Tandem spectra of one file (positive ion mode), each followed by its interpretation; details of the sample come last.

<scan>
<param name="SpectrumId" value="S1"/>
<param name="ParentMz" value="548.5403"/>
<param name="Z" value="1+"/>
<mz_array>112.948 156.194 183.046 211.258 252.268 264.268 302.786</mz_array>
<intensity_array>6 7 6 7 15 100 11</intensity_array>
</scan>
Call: [M+H-H2O]+ of Cer 18:1;O2/18:0, C36H71NO3 (rule-based lipid annotation). Double-bond positions are not determined. Retention 13.8 min. Energy setting: 30.

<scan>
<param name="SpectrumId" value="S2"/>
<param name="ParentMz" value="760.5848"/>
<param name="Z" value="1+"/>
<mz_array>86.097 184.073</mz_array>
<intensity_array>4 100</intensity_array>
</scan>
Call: Likely formula C42H82NO8P ([M+H]+, ion C42H83NO8P+). Likely class: Glycerophospholipids. Confidence 0.94. Retention 13.8 min. Energy setting: 30.

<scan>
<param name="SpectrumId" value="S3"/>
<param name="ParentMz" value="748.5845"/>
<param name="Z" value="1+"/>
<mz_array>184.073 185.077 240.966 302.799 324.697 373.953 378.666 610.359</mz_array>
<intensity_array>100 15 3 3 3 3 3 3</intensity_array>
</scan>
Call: PC 33:0, C41H82NO8P, [M+H]+; phosphatidylcholine by its class-specific fragments. Retention 13.9 min. Energy setting: 30.

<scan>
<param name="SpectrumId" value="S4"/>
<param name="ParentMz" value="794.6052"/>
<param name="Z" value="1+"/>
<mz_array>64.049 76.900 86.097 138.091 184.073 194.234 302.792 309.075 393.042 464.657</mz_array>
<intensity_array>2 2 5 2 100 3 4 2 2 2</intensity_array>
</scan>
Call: Lipid: PC O-38:5 (C46H84NO7P, [M+H]+). Retention 13.9 min. Energy setting: 30.

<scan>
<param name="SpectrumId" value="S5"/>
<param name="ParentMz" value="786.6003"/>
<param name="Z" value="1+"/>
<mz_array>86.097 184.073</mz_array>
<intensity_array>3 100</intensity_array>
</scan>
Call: Composition C44H85NO8P+; not identified further. Likely class: Glycerophospholipids. Confidence 1.00. Retention 13.9 min. Energy setting: 30.

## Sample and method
Instrument: Thermo Q Exactive HF-X Orbitrap
Study design: Hep3B liver cells expressing wild type or I148M mutant PNPLA3 were grown with or without oleic acid to study effects on the cellular lipidome. The design crosses genotype with oleic acid supplementation, with three biological replicates and technical injections each.
Run type: pooled QC
Method: data-dependent MS2, positive mode
This injection: chromatography: Reversed phase; Thermo Accucore C30 (150 x 2.1mm,2.6um); material: Hep3B Cells
Study: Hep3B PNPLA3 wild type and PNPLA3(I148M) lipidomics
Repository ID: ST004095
